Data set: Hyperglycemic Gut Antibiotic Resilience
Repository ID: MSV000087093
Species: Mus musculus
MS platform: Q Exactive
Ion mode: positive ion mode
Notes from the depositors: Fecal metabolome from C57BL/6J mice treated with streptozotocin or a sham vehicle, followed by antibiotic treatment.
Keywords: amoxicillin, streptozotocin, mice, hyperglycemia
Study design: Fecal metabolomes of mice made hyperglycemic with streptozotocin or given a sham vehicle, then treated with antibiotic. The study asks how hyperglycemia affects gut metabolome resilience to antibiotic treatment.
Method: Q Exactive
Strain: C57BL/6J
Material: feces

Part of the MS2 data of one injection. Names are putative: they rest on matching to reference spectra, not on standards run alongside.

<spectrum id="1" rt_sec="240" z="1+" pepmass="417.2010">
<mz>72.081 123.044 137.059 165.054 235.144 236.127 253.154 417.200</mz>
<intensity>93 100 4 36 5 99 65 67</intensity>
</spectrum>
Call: Ion C22H29N2O6+, likely [M+H]+ of C22H28N2O6; structure open. Likely class: Phenols. Estimated probability 1.00.
Possible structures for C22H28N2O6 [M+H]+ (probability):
O=C(CCc1ccc(O)c(O)c1)NCCCCNC(=O)CCc1ccc(O)c(O)c1 (in silico), p=0.20
O=C(CCc1ccc(O)cc1O)NCCCCNC(=O)CCc1ccc(O)cc1O, p=0.04
none of these, p=0.76
Peak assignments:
m/z 417.200 C22H29N2O6+ precursor
m/z 253.154 C13H21N2O3+
m/z 236.127 C13H18NO3+
m/z 235.144 C13H19N2O2+
m/z 165.054 C9H9O3+
m/z 137.059 C8H9O2+
m/z 123.044 C7H7O2+
m/z 72.081 C4H10N+

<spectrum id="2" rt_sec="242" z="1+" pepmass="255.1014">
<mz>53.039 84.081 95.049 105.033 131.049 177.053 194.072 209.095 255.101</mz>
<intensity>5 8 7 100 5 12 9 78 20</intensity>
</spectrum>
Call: [M+H]+ of Ketoprofen (C16H14O3); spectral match. CC(C(=O)O)c1cccc(C(=O)c2ccccc2)c1. Class: Benzene and substituted derivatives.
Peak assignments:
m/z 255.101 C16H15O3+ precursor
m/z 209.095 C15H13O+ (CH2O2 lost)
m/z 177.053 C10H9O3+ (*C(=O)c1cccc(C(C)C(=O)O)c1)
m/z 131.049 C9H7O+
m/z 105.033 C7H5O+ benzoyl
m/z 95.049 C6H7O+
m/z 53.039 C4H5+

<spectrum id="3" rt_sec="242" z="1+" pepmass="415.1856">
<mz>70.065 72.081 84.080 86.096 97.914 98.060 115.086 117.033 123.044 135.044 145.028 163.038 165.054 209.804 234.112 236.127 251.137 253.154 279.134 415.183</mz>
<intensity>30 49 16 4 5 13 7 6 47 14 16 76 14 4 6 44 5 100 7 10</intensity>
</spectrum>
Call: Ion C22H27N2O6+, likely [M+H]+ of C22H26N2O6; structure open. Likely class: Cinnamic acids and derivatives. Estimated probability 1.00.
Possible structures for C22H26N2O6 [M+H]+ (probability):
O=C(C=Cc1ccc(O)c(O)c1)NCCCCNC(=O)CCc1ccc(O)c(O)c1 (in silico), p=0.22
none of these, p=0.78
Peak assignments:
m/z 415.183 C22H27N2O6+ precursor
m/z 279.134 C14H19N2O4+
m/z 253.154 C13H21N2O3+
m/z 251.137 C13H19N2O3+
m/z 236.127 C13H18NO3+
m/z 234.112 C13H16NO3+
m/z 165.054 C9H9O3+
m/z 163.038 C9H7O3+
m/z 145.028 C9H5O2+
m/z 135.044 C8H7O2+
m/z 123.044 C7H7O2+
m/z 117.033 C8H5O+
m/z 115.086 C5H11N2O+
m/z 98.060 C5H8NO+
m/z 86.096 C5H12N+
m/z 84.080 C5H10N+
m/z 72.081 C4H10N+
m/z 70.065 C4H8N+

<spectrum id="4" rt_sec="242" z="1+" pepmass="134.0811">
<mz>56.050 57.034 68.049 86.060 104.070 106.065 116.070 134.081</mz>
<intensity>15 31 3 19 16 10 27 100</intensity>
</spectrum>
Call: Ion C5H12NO3+, likely [M+H]+ of C5H11NO3; structure open. Estimated probability 0.95.
Possible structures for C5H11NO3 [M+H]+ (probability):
[4-(hydroxymethyl)-1,3-oxazolidin-4-yl]methanol, OCC1(CO)COCN1, p=0.30
6-amino-1,3-dioxepan-5-ol, NC1COCOCC1O, p=0.05
none of these, p=0.65
Peak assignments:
m/z 134.081 C5H12NO3+ precursor
m/z 116.070 C5H10NO2+ (H2O lost)
m/z 104.070 C4H10NO2+ (CH2O lost)
m/z 86.060 C4H8NO+ (CH4O2 lost)
m/z 68.049 C4H6N+ (CH6O3 lost)
m/z 57.034 C3H5O+ (C2H7NO2 lost)
m/z 56.050 C3H6N+ (C2H6O3 lost)

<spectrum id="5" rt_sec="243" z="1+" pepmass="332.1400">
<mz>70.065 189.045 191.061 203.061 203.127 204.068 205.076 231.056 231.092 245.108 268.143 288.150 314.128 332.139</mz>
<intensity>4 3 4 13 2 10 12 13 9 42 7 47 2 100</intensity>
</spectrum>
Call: Ion C17H19FN3O3+, likely [M+H]+ of C17H18FN3O3; structure open. Likely class: Quinolines and derivatives. Estimated probability 0.97.
Peak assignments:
m/z 332.139 C17H19FN3O3+ precursor
m/z 314.128 C17H17FN3O2+ (H2O lost)
m/z 288.150 C16H19FN3O+ (CO2 lost)
m/z 268.143 C16H18N3O+ (CHFO2 lost)
m/z 231.056 C12H8FN2O2+
m/z 191.061 C10H8FN2O+
m/z 189.045 C10H6FN2O+
m/z 70.065 C4H8N+

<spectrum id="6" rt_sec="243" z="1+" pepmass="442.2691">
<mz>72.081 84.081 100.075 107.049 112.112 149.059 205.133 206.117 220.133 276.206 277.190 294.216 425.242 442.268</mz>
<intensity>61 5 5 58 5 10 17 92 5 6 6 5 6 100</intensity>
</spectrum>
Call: Ion C25H36N3O4+, likely [M+H]+ of C25H35N3O4; structure open. Likely class: Phenols. Estimated probability 0.98.
Possible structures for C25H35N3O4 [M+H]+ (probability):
NCCCCN(CCCNC(=O)CCc1ccc(O)cc1)C(=O)CCc1ccc(O)cc1 (in silico), p=0.17
O=C(CCc1ccc(O)cc1)NCCCCNCCCNC(=O)CCc1ccc(O)cc1 (in silico), p=0.03
none of these, p=0.80
Peak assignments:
m/z 442.268 C25H36N3O4+ precursor
m/z 425.242 C25H33N2O4+ (NH3 lost)
m/z 294.216 C16H28N3O2+
m/z 277.190 C16H25N2O2+
m/z 276.206 C16H26N3O+
m/z 220.133 C13H18NO2+
m/z 206.117 C12H16NO2+
m/z 205.133 C12H17N2O+
m/z 149.059 C9H9O2+
m/z 112.112 C7H14N+
m/z 107.049 C7H7O+
m/z 100.075 C5H10NO+
m/z 84.081 C5H10N+
m/z 72.081 C4H10N+

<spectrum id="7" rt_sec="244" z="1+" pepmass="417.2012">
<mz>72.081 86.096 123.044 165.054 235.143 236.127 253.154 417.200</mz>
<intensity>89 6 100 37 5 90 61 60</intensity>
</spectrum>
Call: Ion C22H29N2O6+, likely [M+H]+ of C22H28N2O6; structure open. Likely class: Phenols. Estimated probability 1.00.
Possible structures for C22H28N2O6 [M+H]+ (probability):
O=C(CCc1ccc(O)c(O)c1)NCCCCNC(=O)CCc1ccc(O)c(O)c1 (in silico), p=0.20
O=C(CCc1ccc(O)cc1O)NCCCCNC(=O)CCc1ccc(O)cc1O, p=0.04
none of these, p=0.76
Peak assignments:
m/z 417.200 C22H29N2O6+ precursor
m/z 253.154 C13H21N2O3+
m/z 236.127 C13H18NO3+
m/z 235.143 C13H19N2O2+
m/z 165.054 C9H9O3+
m/z 123.044 C7H7O2+
m/z 86.096 C5H12N+
m/z 72.081 C4H10N+

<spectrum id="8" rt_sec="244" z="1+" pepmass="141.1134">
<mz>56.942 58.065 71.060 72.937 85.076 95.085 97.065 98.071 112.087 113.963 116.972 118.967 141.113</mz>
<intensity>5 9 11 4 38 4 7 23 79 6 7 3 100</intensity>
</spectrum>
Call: Formula C6H12N4, ion [M+H]+. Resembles Methenamine (C1N2CN3CN1CN(C2)C3) but not peak for peak; possibly an isomer. Belongs to Organoheterocyclic compounds / Triazinanes.
Peak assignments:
m/z 141.113 C6H13N4+ precursor
m/z 112.087 C5H10N3+ (CH3N lost)
m/z 98.071 C4H8N3+ (C2H5N lost)
m/z 85.076 C4H9N2+ (C2H4N2 lost)
m/z 71.060 C3H7N2+ (C3H6N2 lost)
m/z 58.065 C3H8N+ (C3H5N3 lost)

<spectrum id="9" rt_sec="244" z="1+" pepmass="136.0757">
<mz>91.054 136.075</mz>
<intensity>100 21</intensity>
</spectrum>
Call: The ion is C8H10NO+. Likely class: Benzene and substituted derivatives. Estimated probability 1.00.
Peak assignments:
m/z 136.075 C8H10NO+ precursor
m/z 91.054 C7H7+ (CH3NO lost)

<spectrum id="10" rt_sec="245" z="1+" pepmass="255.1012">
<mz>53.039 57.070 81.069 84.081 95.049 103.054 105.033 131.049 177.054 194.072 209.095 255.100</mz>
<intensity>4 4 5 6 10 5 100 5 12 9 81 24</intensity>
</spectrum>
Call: Ketoprofen, C16H14O3, [M+H]+, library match (level 2). SMILES c1(C(C)C(=O)O)cccc(C(=O)c2ccccc2)c1. Compound class: Benzenoids > Benzene and substituted derivatives.
Peak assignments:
m/z 255.100 C16H15O3+ precursor
m/z 209.095 C15H13O+ (CH2O2 lost)
m/z 177.054 C10H9O3+ (*C(=O)c1cccc(C(C)C(=O)O)c1)
m/z 131.049 C9H7O+
m/z 105.033 C7H5O+ benzoyl
m/z 103.054 C8H7+
m/z 95.049 C6H7O+
m/z 53.039 C4H5+

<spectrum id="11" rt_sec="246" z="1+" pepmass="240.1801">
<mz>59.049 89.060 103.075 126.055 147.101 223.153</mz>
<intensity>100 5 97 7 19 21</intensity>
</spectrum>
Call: Best structure, with high confidence: Tetraglyme, COCCOCCOCCOCCOC (C10H22O5, [M+NH4]+). Likely class: Organooxygen compounds. Estimated probability 0.99.
Possible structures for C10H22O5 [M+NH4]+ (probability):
Tetraglyme, COCCOCCOCCOCCOC, p=0.99
none of these, p=0.01
Peak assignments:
m/z 223.153 C10H23O5+ (NH3 lost)
m/z 147.101 C7H15O3+ (*CCOCCOCCOC)
m/z 103.075 C5H11O2+ (*CCOCCOC)
m/z 89.060 C4H9O2+ (*COCCOC)
m/z 59.049 C3H7O+

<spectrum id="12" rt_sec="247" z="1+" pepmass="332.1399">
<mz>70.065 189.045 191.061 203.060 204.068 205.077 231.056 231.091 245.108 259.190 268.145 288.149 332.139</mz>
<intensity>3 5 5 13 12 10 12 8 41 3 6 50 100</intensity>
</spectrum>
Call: Ion C17H19FN3O3+, likely [M+H]+ of C17H18FN3O3; structure open. Likely class: Quinolines and derivatives. Estimated probability 0.98.
Peak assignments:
m/z 332.139 C17H19FN3O3+ precursor
m/z 288.149 C16H19FN3O+ (CO2 lost)
m/z 231.056 C12H8FN2O2+
m/z 205.077 C11H10FN2O+
m/z 191.061 C10H8FN2O+
m/z 189.045 C10H6FN2O+
m/z 70.065 C4H8N+

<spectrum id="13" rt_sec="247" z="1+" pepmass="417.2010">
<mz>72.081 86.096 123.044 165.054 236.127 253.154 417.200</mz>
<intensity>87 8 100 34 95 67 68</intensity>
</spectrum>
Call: Ion C22H29N2O6+, likely [M+H]+ of C22H28N2O6; structure open. Likely class: Phenols. Estimated probability 1.00.
Possible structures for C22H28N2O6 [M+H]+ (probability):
O=C(CCc1ccc(O)c(O)c1)NCCCCNC(=O)CCc1ccc(O)c(O)c1 (in silico), p=0.20
O=C(CCc1ccc(O)cc1O)NCCCCNC(=O)CCc1ccc(O)cc1O, p=0.04
none of these, p=0.76
Peak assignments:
m/z 417.200 C22H29N2O6+ precursor
m/z 253.154 C13H21N2O3+
m/z 236.127 C13H18NO3+
m/z 165.054 C9H9O3+
m/z 123.044 C7H7O2+
m/z 86.096 C5H12N+
m/z 72.081 C4H10N+

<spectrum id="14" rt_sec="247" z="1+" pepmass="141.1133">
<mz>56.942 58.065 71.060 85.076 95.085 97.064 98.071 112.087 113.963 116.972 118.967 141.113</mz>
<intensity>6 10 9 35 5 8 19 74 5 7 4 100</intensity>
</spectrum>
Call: Tentative: Methenamine (C6H12N4, [M+H]+), C1N2CN3CN1CN(C2)C3, or a close isomer. Class: Organoheterocyclic compounds > Triazinanes.
Peak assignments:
m/z 141.113 C6H13N4+ precursor
m/z 112.087 C5H10N3+ (CH3N lost)
m/z 98.071 C4H8N3+ (C2H5N lost)
m/z 85.076 C4H9N2+ (C2H4N2 lost)
m/z 71.060 C3H7N2+ (C3H6N2 lost)
m/z 58.065 C3H8N+ (C3H5N3 lost)

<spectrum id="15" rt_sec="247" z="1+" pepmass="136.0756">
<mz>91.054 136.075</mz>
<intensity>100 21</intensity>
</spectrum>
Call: The ion is C8H10NO+. Likely class: Benzene and substituted derivatives. Estimated probability 1.00.
Peak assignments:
m/z 136.075 C8H10NO+ precursor
m/z 91.054 C7H7+ (CH3NO lost)

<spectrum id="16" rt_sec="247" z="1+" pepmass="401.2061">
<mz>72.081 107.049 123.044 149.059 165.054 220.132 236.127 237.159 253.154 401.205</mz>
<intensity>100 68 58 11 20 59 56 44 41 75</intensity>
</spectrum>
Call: Ion C22H29N2O5+, likely [M+H]+ of C22H28N2O5; structure open. Likely class: Phenols. Estimated probability 0.99.
Possible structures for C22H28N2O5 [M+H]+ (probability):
O=C(CCc1ccc(O)cc1)NCCCCNC(=O)CCc1ccc(O)c(O)c1 (in silico), p=0.21
none of these, p=0.79
Peak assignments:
m/z 401.205 C22H29N2O5+ precursor
m/z 253.154 C13H21N2O3+
m/z 237.159 C13H21N2O2+
m/z 236.127 C13H18NO3+
m/z 220.132 C13H18NO2+
m/z 165.054 C9H9O3+
m/z 149.059 C9H9O2+
m/z 123.044 C7H7O2+
m/z 107.049 C7H7O+
m/z 72.081 C4H10N+

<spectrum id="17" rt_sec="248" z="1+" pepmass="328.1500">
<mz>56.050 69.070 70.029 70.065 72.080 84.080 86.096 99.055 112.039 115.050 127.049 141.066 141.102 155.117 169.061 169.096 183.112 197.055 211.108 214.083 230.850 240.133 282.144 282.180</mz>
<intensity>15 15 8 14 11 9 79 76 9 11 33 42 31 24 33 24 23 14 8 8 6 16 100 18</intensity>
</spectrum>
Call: Ion C14H22N3O6+, likely [M+H]+ of C14H21N3O6; structure open. Estimated probability 0.82.
Peak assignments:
m/z 282.144 C13H20N3O4+ (CH2O2 lost)
m/z 240.133 C11H18N3O3+ (C3H4O3 lost)
m/z 211.108 C10H15N2O3+
m/z 197.055 C8H9N2O4+
m/z 183.112 C9H15N2O2+
m/z 169.096 C8H13N2O2+
m/z 169.061 C7H9N2O3+
m/z 155.117 C8H15N2O+
m/z 141.102 C7H13N2O+
m/z 141.066 C6H9N2O2+
m/z 127.049 C5H7N2O2+
m/z 115.050 C4H7N2O2+
m/z 112.039 C5H6NO2+
m/z 99.055 C4H7N2O+
m/z 86.096 C5H12N+
m/z 84.080 C5H10N+
m/z 72.080 C4H10N+
m/z 70.065 C4H8N+
m/z 70.029 C3H4NO+
m/z 69.070 C5H9+
m/z 56.050 C3H6N+

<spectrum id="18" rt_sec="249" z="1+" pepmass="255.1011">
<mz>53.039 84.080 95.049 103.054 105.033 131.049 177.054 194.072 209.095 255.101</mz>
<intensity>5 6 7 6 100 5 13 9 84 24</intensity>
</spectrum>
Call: Ketoprofen, C16H14O3, [M+H]+, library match (level 2). SMILES CC(C(=O)O)c1cccc(C(=O)c2ccccc2)c1. Belongs to Benzenoids / Benzene and substituted derivatives.
Peak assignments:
m/z 255.101 C16H15O3+ precursor
m/z 209.095 C15H13O+ (CH2O2 lost)
m/z 177.054 C10H9O3+ (*C(=O)c1cccc(C(C)C(=O)O)c1)
m/z 131.049 C9H7O+
m/z 105.033 C7H5O+ benzoyl
m/z 103.054 C8H7+
m/z 95.049 C6H7O+
m/z 53.039 C4H5+
